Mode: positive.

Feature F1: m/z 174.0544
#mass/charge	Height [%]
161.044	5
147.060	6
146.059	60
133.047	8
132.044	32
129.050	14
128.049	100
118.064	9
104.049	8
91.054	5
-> The ion is C10H8NO2+. Likely class: Indoles and derivatives. tR 152 s.
Ranked candidates for C10H9NO3 [M+H-H2O]+: (2-oxo-2,3-dihydro-1H-indol-3-yl)acetic acid, O=C(O)CC1C(O)=Nc2ccccc21, p=30% | something else, p=70%
Peak assignments: m/z 146.059 C9H8NO+ (loss of CO) | m/z 132.044 C8H6NO+ (loss of C2H2O) | m/z 128.049 C9H6N+ (loss of CH2O2) | m/z 118.064 C8H8N+ (loss of C2O2) | m/z 104.049 C7H6N+ (loss of C3H2O2) | m/z 91.054 C7H7+ (loss of C3HNO2)

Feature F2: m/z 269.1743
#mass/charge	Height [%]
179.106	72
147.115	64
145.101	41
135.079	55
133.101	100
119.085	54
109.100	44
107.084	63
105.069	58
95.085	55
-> Level 3: related to the [M+H]+ ion of artemisinin, CC1CCC2C(C)C(=O)OC3OC4(C)CCC1C32OO4, with +H2 -O (-13.9793 Da). So [M+H]+ of C15H24O4. Treat the relationship as a lead only. tR 158 s.
Peak assignments: m/z 179.106 C11H15O2+ (loss of C4H10O2) | m/z 147.115 C11H15+ (loss of C4H10O4) | m/z 145.101 C11H13+ (loss of C4H12O4) | m/z 135.079 C9H11O+ (loss of C6H14O3) | m/z 133.101 C10H13+ (loss of C5H12O4) | m/z 119.085 C9H11+ (loss of C6H14O4) | m/z 109.100 C8H13+ (loss of C7H12O4) | m/z 107.084 C8H11+ (loss of C7H14O4) | m/z 105.069 C8H9+ (loss of C7H16O4) | m/z 95.085 C7H11+ (loss of C8H14O4)

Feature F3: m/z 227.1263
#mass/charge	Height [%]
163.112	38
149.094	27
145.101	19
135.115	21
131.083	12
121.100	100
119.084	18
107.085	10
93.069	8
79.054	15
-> Likely formula C12H18O4 ([M+H]+, ion C12H19O4+). tR 178 s.
Ranked candidates for C12H18O4 [M+H]+: 12-hydroxyjasmonic acid, O=C(O)CC1CCC(=O)C1CC=CCCO, p=16% | 5-[4-(5-oxooxolan-2-yl)butyl]oxolan-2-one, O=C1CCC(CCCCC2CCC(=O)O2)O1, p=10% | 3-(2-oxo-1-oxaspiro[4.5]decan-4-yl)propanoic acid, O=C(O)CCC1CC(=O)OC12CCCCC2, p=3% | something else, p=71%
Peak assignments: m/z 163.112 C11H15O+ (loss of CH2O2 + H2O) | m/z 145.101 C11H13+ (loss of CH6O4) | m/z 121.100 C9H13+ (loss of C3H6O4) | m/z 119.084 C9H11+ (loss of C3H8O4) | m/z 107.085 C8H11+ (loss of C4H8O4) | m/z 93.069 C7H9+ (loss of C5H10O4) | m/z 79.054 C6H7+ (loss of C6H12O4)

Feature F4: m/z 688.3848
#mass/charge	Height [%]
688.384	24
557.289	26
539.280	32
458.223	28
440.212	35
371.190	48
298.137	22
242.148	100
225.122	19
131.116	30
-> Likely formula C30H53N7O11 ([M+H]+, ion C30H54N7O11+). tR 187 s.
Peak assignments: m/z 688.384 C30H54N7O11+ (precursor) | m/z 458.223 C19H32N5O8+ | m/z 298.137 C13H20N3O5+ | m/z 242.148 C11H20N3O3+ | m/z 225.122 C11H17N2O3+ | m/z 131.116 C6H15N2O+

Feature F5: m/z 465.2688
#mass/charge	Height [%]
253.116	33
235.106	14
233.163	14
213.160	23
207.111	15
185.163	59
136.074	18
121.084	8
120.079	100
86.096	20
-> Likely formula C23H36N4O6 ([M+H]+, ion C23H37N4O6+). Likely class: Polypeptides. tR 191 s.
Ranked candidates for C23H36N4O6 [M+H]+: CC(C)CC(NC(=O)C(N)C(C)C)C(=O)NC(Cc1ccccc1)C(=O)NC(CO)C(=O)O (in silico), p=13% | CCC(C)C(NC(=O)C(N)C(C)C)C(=O)NC(Cc1ccccc1)C(=O)NC(CO)C(=O)O (in silico), p=5% | something else, p=82%
Peak assignments: m/z 253.116 C12H17N2O4+ | m/z 235.106 C12H15N2O3+ | m/z 233.163 C14H21N2O+ | m/z 213.160 C11H21N2O2+ | m/z 207.111 C11H15N2O2+ | m/z 185.163 C10H21N2O+ | m/z 136.074 C8H10NO+ | m/z 120.079 C8H10N+ | m/z 86.096 C5H12N+

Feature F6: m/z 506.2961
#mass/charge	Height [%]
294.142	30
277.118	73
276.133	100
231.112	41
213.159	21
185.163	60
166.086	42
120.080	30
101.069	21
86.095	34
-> Likely formula C25H39N5O6 ([M+H]+, ion C25H40N5O6+). Likely class: Polypeptides. tR 194 s.
Ranked candidates for C25H39N5O6 [M+H]+: CCC(C)C(N)C(=O)NC(C(=O)NC(CCC(N)=O)C(=O)NC(Cc1ccccc1)C(=O)O)C(C)C (in silico), p=20% | something else, p=80%
Peak assignments: m/z 294.142 C14H20N3O4+ | m/z 277.118 C14H17N2O4+ | m/z 276.133 C14H18N3O3+ | m/z 231.112 C13H15N2O2+ | m/z 213.159 C11H21N2O2+ | m/z 185.163 C10H21N2O+ | m/z 166.086 C9H12NO2+ | m/z 120.080 C8H10N+ | m/z 86.095 C5H12N+

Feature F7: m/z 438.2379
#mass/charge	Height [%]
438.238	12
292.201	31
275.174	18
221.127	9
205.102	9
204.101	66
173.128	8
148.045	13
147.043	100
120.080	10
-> C25H31N3O4, [M+H]+: Dicoumaroyl Spermidine or an isomer (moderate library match). O=C(C=Cc1ccc(O)cc1)NCCCCNCCCNC(=O)C=Cc1ccc(O)cc1. Belongs to Benzenoids > Benzene and substituted derivatives. tR 197 s.
Peak assignments: m/z 275.174 C16H23N2O2+ (loss of C9H9NO2) | m/z 221.127 C12H17N2O2+ | m/z 204.101 C12H14NO2+ | m/z 147.043 C9H7O2+

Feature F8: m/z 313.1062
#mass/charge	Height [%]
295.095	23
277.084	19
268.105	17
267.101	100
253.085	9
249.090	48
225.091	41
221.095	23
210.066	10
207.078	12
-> The ion is C18H17O5+. tR 218 s.
Peak assignments: m/z 295.095 C18H15O4+ (loss of H2O) | m/z 277.084 C18H13O3+ (loss of 2 H2O) | m/z 267.101 C17H15O3+ (loss of CH2O2) | m/z 253.085 C16H13O3+ (loss of C2H4O2) | m/z 249.090 C17H13O2+ (loss of CH2O2 + H2O) | m/z 225.091 C15H13O2+ (loss of C3H4O3) | m/z 221.095 C16H13O+ (loss of C2H4O4) | m/z 207.078 C15H11O+ (loss of C3H6O4)

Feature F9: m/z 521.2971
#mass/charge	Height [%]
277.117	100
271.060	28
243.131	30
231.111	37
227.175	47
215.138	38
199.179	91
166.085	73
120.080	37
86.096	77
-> Likely formula C26H40N4O7 ([M+H]+, ion C26H41N4O7+). tR 220 s.
Ranked candidates for C26H40N4O7 [M+H]+: CCC(C)C(N)C(=O)NC(C(=O)NC(CCC(=O)O)C(=O)NC(Cc1ccccc1)C(=O)O)C(C)CC (in silico), p=11% | CCC(C)C(N)C(=O)NC(CC(C)C)C(=O)NC(CCC(=O)O)C(=O)NC(Cc1ccccc1)C(=O)O (in silico), p=4% | CCC(C)C(NC(=O)C(N)CC(C)C)C(=O)NC(CCC(=O)O)C(=O)NC(Cc1ccccc1)C(=O)O (in silico), p=4% | something else, p=81%
Peak assignments: m/z 277.117 C14H17N2O4+ | m/z 231.111 C13H15N2O2+ | m/z 227.175 C12H23N2O2+ | m/z 215.138 C10H19N2O3+ | m/z 199.179 C11H23N2O+ | m/z 166.085 C9H12NO2+ | m/z 120.080 C8H10N+ | m/z 86.096 C5H12N+

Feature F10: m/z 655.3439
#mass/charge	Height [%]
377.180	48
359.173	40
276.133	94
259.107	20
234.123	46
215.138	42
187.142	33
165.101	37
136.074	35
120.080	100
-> Likely formula C33H46N6O8 ([M+H]+, ion C33H47N6O8+). Likely class: Carboxylic acids and derivatives. tR 230 s.
Ranked candidates for C33H46N6O8 [M+H]+: CCC(C)C(NC(=O)C(NC(=O)C(CCC(N)=O)NC(=O)C(N)Cc1ccccc1)C(C)O)C(=O)NC(Cc1ccccc1)C(=O)O (in silico), p=13% | CC(C)CC(NC(=O)C(NC(=O)C(CCC(N)=O)NC(=O)C(N)Cc1ccccc1)C(C)O)C(=O)NC(Cc1ccccc1)C(=O)O (in silico), p=8% | something else, p=79%
Peak assignments: m/z 377.180 C18H25N4O5+ | m/z 359.173 C23H23N2O2+ | m/z 276.133 C14H18N3O3+ | m/z 259.107 C14H15N2O3+ | m/z 234.123 C12H16N3O2+ | m/z 215.138 C10H19N2O3+ | m/z 165.101 C9H13N2O+ | m/z 136.074 C8H10NO+ | m/z 120.080 C8H10N+

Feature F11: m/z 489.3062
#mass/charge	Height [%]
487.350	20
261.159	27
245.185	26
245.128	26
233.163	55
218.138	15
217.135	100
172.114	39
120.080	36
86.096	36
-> Likely formula C23H44N4O5S ([M+H]+, ion C23H45N4O5S+). tR 231 s.
Peak assignments: m/z 261.159 C15H21N2O2+ | m/z 245.185 C12H25N2O3+ | m/z 245.128 C14H17N2O2+ | m/z 233.163 C14H21N2O+ | m/z 217.135 C10H21N2OS+ | m/z 172.114 C9H18NS+ | m/z 120.080 C8H10N+ | m/z 86.096 C5H12N+

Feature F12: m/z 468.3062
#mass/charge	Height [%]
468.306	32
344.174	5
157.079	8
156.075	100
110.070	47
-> Likely formula C24H41N3O6 ([M+H]+, ion C24H42N3O6+). Likely class: Carboxylic acids and derivatives. tR 232 s.
Peak assignments: m/z 468.306 C24H42N3O6+ (precursor) | m/z 156.075 C6H10N3O2+ | m/z 110.070 C5H8N3+

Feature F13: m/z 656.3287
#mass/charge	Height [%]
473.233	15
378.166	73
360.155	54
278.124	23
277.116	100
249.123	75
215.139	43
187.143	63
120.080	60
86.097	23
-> Likely formula C33H45N5O9 ([M+H]+, ion C33H46N5O9+). Likely class: Carboxylic acids and derivatives. tR 235 s.
Ranked candidates for C33H45N5O9 [M+H]+: CCC(C)C(NC(=O)C(NC(=O)C(CCC(=O)O)NC(=O)C(N)Cc1ccccc1)C(C)O)C(=O)NC(Cc1ccccc1)C(=O)O (in silico), p=12% | CC(C)CC(NC(=O)C(NC(=O)C(CCC(=O)O)NC(=O)C(N)Cc1ccccc1)C(C)O)C(=O)NC(Cc1ccccc1)C(=O)O (in silico), p=7% | something else, p=81%
Peak assignments: m/z 473.233 C21H35N3O9+• | m/z 278.124 C12H16N5O3+ | m/z 277.116 C14H17N2O4+ | m/z 249.123 C13H17N2O3+ | m/z 215.139 C10H19N2O3+ | m/z 187.143 C9H19N2O2+ | m/z 120.080 C8H10N+ | m/z 86.097 C5H12N+

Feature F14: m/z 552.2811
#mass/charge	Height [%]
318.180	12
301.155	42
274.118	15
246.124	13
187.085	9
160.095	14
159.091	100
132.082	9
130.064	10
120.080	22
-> Likely formula C29H37N5O6 ([M+H]+, ion C29H38N5O6+). Likely class: Polypeptides. tR 238 s.
Peak assignments: m/z 318.180 C17H24N3O3+ | m/z 301.155 C20H19N3+• | m/z 274.118 C14H16N3O3+ | m/z 246.124 C15H18O3+• | m/z 187.085 C11H11N2O+ | m/z 159.091 C10H11N2+ | m/z 130.064 C9H8N+ | m/z 120.080 C8H10N+

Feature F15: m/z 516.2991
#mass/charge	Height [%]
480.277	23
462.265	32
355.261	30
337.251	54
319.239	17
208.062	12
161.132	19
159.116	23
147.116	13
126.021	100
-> Likely formula C26H45NO7S ([M+H]+, ion C26H46NO7S+). Likely class: Steroids and steroid derivatives. tR 242 s.
Ranked candidates for C26H45NO7S [M+H]+: taurohyocholic acid, CC(CCC(=O)NCCS(=O)(=O)O)C1CCC2C3C(O)C(O)C4CC(O)CCC4(C)C3CCC12C, p=30% | CC(CCC(=O)NCCS(=O)(=O)O)C1CCC2C3(O)CCC4CC(O)CCC4(C)C3CC(O)C12C, p=5% | CC(CCC(=O)NCCS(=O)(=O)O)C1CCC2C3CC(O)C4CC(O)CCC4(C)C3CC(O)C12C, p=3% | something else, p=62%
Peak assignments: m/z 480.277 C26H42NO5S+ (loss of 2 H2O) | m/z 462.265 C26H40NO4S+ (loss of 3 H2O) | m/z 355.261 C24H35O2+ (loss of C2H11NO5S) | m/z 337.251 C24H33O+ (loss of C2H13NO6S) | m/z 319.239 C24H31+ (loss of C2H15NO7S) | m/z 208.062 C7H14NO4S+ | m/z 161.132 C12H17+ | m/z 159.116 C12H15+ | m/z 147.116 C11H15+ | m/z 126.021 C2H8NO3S+

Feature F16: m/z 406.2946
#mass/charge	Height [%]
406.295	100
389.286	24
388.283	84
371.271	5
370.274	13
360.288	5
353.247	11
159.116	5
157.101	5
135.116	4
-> Likely formula C24H39NO4 ([M+H]+, ion C24H40NO4+). Likely class: Steroids and steroid derivatives. tR 247 s.
Ranked candidates for C24H39NO4 [M+H]+: CC(CCC(=O)O)C1CCC2C3C(=NO)CC4CC(O)CCC4(C)C3CCC12C, p=13% | CC(CCC(=O)O)C1CCC2C3NC(=O)CC4CC(O)CCC4(C)C3CCC12C, p=10% | CC(CCC(=O)O)C1CCC2C3CCC4CC(O)CCC4(C)C3CC(=O)NC12C, p=6% | CC(CCC(=O)O)C1CCC2C3C(N)C(=O)C4CC(O)CCC4(C)C3CCC12C (in silico), p=6% | CC(CCC(=O)O)C1CCC2C1(C)CCC1C3(C)CCC(O)CC3CC(=O)C12N, p=4% | something else, p=61%
Peak assignments: m/z 406.295 C24H40NO4+ (precursor) | m/z 388.283 C24H38NO3+ (loss of H2O) | m/z 370.274 C24H36NO2+ (loss of 2 H2O) | m/z 360.288 C23H38NO2+ (loss of CH2O2) | m/z 353.247 C24H33O2+ (loss of 2 H2O + NH3) | m/z 159.116 C12H15+ | m/z 157.101 C12H13+ | m/z 135.116 C10H15+

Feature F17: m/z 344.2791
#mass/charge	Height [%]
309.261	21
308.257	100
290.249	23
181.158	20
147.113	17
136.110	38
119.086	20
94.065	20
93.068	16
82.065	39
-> The ion is C19H38NO4+. tR 251 s.
Peak assignments: m/z 308.257 C19H34NO2+ (loss of 2 H2O) | m/z 181.158 C12H21O+ (loss of C7H17NO3) | m/z 136.110 C9H14N+ | m/z 119.086 C9H11+ | m/z 94.065 C6H8N+ | m/z 82.065 C5H8N+

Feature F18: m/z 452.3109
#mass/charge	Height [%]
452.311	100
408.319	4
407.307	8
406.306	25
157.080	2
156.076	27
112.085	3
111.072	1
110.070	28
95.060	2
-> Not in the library, but it fragments like FA 18:2 amide of histidine offset by +34.0055 = +H2O2. That gives C24H41N3O5 ([M+H]+). Probably two hydroxyls across a double bond; the site is not known. The scaffold is a hypothesis. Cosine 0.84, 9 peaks. tR 256 s.
Peak assignments: m/z 452.311 C24H42N3O5+ (precursor) | m/z 406.306 C23H40N3O3+ (loss of CH2O2) | m/z 156.076 C6H10N3O2+ | m/z 112.085 C5H10N3+ | m/z 110.070 C5H8N3+ | m/z 95.060 C5H7N2+

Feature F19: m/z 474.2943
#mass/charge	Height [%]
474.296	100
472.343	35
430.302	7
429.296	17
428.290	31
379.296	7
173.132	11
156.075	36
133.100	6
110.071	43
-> The ion is C26H40N3O5+. tR 258 s.
Peak assignments: m/z 474.296 C26H40N3O5+ (precursor) | m/z 429.296 C25H39N3O3+• | m/z 428.290 C25H38N3O3+ (loss of CH2O2) | m/z 379.296 C25H37N3+• | m/z 173.132 C13H17+ | m/z 156.075 C6H10N3O2+ | m/z 133.100 C10H13+ | m/z 110.071 C5H8N3+

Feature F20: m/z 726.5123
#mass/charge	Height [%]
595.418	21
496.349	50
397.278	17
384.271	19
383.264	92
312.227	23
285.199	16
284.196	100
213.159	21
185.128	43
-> Likely formula C36H67N7O8 ([M+H]+, ion C36H68N7O8+). Likely class: Carboxylic acids and derivatives. tR 261 s.
Peak assignments: m/z 496.349 C27H48N2O6+• | m/z 383.264 C19H35N4O4+ | m/z 312.227 C16H30N3O3+ | m/z 284.196 C14H26N3O3+ | m/z 213.159 C11H21N2O2+ | m/z 185.128 C9H17N2O2+

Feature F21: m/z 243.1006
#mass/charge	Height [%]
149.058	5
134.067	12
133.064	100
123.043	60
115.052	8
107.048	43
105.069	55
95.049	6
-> [M+H]+ of Equol (C15H14O3); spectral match. O1CC(c2ccc(O)cc2)Cc2ccc(O)cc21. Belongs to Phenylpropanoids and polyketides / Isoflavonoids. tR 261 s.
Peak assignments: m/z 149.058 C9H9O2+ (loss of C6H6O) | m/z 133.064 C9H9O+ (loss of C6H6O2) | m/z 123.043 C7H7O2+ (loss of C8H8O) | m/z 107.048 C7H7O+ hydroxybenzyl | m/z 105.069 C8H9+ (loss of C7H6O3) | m/z 95.049 C6H7O+ (loss of C9H8O2)

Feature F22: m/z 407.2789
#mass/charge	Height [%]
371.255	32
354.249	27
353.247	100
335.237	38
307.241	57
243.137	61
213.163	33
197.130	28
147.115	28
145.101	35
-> Tentative: 3-alpha-7-beta-12-keto (C24H38O5, [M+H]+), CC(CCC(=O)O)C1CCC2C3C(O)CC4CC(O)CCC4(C)C3CC(=O)C12C, or a close isomer. Belongs to Steroids and steroid derivatives. tR 265 s.
Peak assignments: m/z 371.255 C24H35O3+ (loss of 2 H2O) | m/z 353.247 C24H33O2+ (loss of 3 H2O) | m/z 307.241 C23H31+ (loss of CH8O5) | m/z 213.163 C16H21+ (loss of C8H18O5) | m/z 197.130 C15H17+ | m/z 145.101 C11H13+

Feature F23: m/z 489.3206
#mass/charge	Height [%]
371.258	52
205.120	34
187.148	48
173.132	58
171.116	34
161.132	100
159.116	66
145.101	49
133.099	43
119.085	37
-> Likely formula C29H44O6 ([M+H]+, ion C29H45O6+). tR 266 s.
Ranked candidates for C29H44O6 [M+H]+: CC1(C)CCC2(C(=O)O)CCC3=C(CCC4C3(C)CCC3C4(C)CC(O)C(O)C3(C)C(=O)O)C2C1, p=28% | something else, p=72%
Peak assignments: m/z 205.120 C13H17O2+ | m/z 187.148 C14H19+ | m/z 173.132 C13H17+ | m/z 171.116 C13H15+ | m/z 161.132 C12H17+ | m/z 159.116 C12H15+ | m/z 145.101 C11H13+ | m/z 133.099 C10H13+ | m/z 119.085 C9H11+

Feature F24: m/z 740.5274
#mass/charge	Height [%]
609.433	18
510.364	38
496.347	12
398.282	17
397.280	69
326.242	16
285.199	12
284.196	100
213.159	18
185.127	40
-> Likely formula C37H69N7O8 ([M+H]+, ion C37H70N7O8+). Likely class: Carboxylic acids and derivatives. tR 269 s.
Peak assignments: m/z 510.364 C26H48N5O5+ | m/z 496.347 C25H46N5O5+ | m/z 326.242 C17H32N3O3+ | m/z 284.196 C14H26N3O3+ | m/z 213.159 C11H21N2O2+ | m/z 185.127 C9H17N2O2+

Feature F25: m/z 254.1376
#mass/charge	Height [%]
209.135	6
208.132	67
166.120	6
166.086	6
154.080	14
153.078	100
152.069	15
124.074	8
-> Likely formula C13H19NO4 ([M+H]+, ion C13H20NO4+). tR 272 s.
Peak assignments: m/z 208.132 C12H18NO2+ (loss of CH2O2) | m/z 166.086 C9H12NO2+ (loss of C4H8O2) | m/z 153.078 C8H11NO2+• | m/z 152.069 C8H10NO2+ (loss of C5H10O2)

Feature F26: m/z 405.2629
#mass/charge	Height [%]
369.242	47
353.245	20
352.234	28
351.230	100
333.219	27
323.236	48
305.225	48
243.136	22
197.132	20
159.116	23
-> Putatively 3a-7,12-diketo-cholanic-acid (C24H36O5, [M+H]+): CC(CCC(=O)O)C1CCC2C3C(=O)CC4CC(O)CCC4(C)C3CC(=O)C12C. Class: Steroids and steroid derivatives. tR 277 s.
Peak assignments: m/z 369.242 C24H33O3+ (loss of 2 H2O) | m/z 351.230 C24H31O2+ (loss of 3 H2O) | m/z 333.219 C24H29O+ (loss of H8O4) | m/z 323.236 C23H31O+ (loss of CH6O4) | m/z 305.225 C23H29+ (loss of CH8O5) | m/z 243.136 C16H19O2+ (loss of C8H18O3) | m/z 197.132 C15H17+ | m/z 159.116 C12H15+

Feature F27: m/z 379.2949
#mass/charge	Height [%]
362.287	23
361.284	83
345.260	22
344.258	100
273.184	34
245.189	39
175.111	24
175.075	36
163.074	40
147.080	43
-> Best ion formula, uncertain: C22H39N2O3+. tR 291 s.
Peak assignments: m/z 361.284 C22H37N2O2+ (loss of H2O) | m/z 344.258 C22H34NO2+ (loss of H2O + NH3) | m/z 245.189 C17H25O+ (loss of C5H14N2O2) | m/z 175.111 C12H15O+ | m/z 175.075 C11H11O2+ | m/z 163.074 C10H11O2+ | m/z 147.080 C10H11O+

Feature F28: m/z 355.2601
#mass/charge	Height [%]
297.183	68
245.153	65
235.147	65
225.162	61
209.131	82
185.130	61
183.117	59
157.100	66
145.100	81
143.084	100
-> The ion is C24H35O2+. tR 292 s.
Ranked candidates for C24H38O4 [M+H-2H2O]+: Apocholic acid, CC(CCC(=O)O)C1CCC2=C3CCC4CC(O)CCC4(C)C3CC(O)C21C, p=9% | 3a,7k-chenodeoxy-cholic-acid, CC(CCC(=O)O)C1CCC2C3C(=O)CC4CC(O)CCC4(C)C3CCC12C, p=6% | something else, p=85%
Peak assignments: m/z 297.183 C20H25O2+ (loss of C4H10) | m/z 245.153 C16H21O2+ (loss of C8H14) | m/z 225.162 C17H21+ (loss of C7H14O2) | m/z 209.131 C16H17+ (loss of C8H18O2) | m/z 185.130 C14H17+ (loss of C10H18O2) | m/z 183.117 C14H15+ (loss of C10H20O2) | m/z 157.100 C12H13+ (loss of C12H22O2) | m/z 145.100 C11H13+ | m/z 143.084 C11H11+

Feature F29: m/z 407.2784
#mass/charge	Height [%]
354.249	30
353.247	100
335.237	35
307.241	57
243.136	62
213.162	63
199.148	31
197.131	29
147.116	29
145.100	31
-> Putatively 3-alpha-7-beta-12-keto (C24H38O5, [M+H]+): CC(CCC(=O)O)C1CCC2C3C(O)CC4CC(O)CCC4(C)C3CC(=O)C12C. tR 295 s.
Peak assignments: m/z 353.247 C24H33O2+ (loss of 3 H2O) | m/z 307.241 C23H31+ (loss of CH8O5) | m/z 213.162 C16H21+ (loss of C8H18O5) | m/z 199.148 C15H19+ | m/z 197.131 C15H17+ | m/z 147.116 C11H15+ | m/z 145.100 C11H13+

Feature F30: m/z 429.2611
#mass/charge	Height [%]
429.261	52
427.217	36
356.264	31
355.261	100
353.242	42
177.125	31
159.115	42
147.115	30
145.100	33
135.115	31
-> Best ion formula, uncertain: C24H38NaO5+. tR 296 s.
Peak assignments: m/z 355.261 C24H35O2+ (loss of H3NaO3) | m/z 353.242 C22H34NaO2+ (loss of C2H4O3) | m/z 159.115 C12H15+ | m/z 147.115 C11H15+ | m/z 145.100 C11H13+ | m/z 135.115 C10H15+

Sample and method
Source: Mus musculus
Instrument: maXis
Study design: Untargeted LC-MS/MS metabolomics of mouse samples in a study of e-cigarette vapor exposure.
Sample metadata: extract: methanol; method: C18 reversed-phase UHPLC, positive mode, maXis Impact
Study: SEED - - E-cig
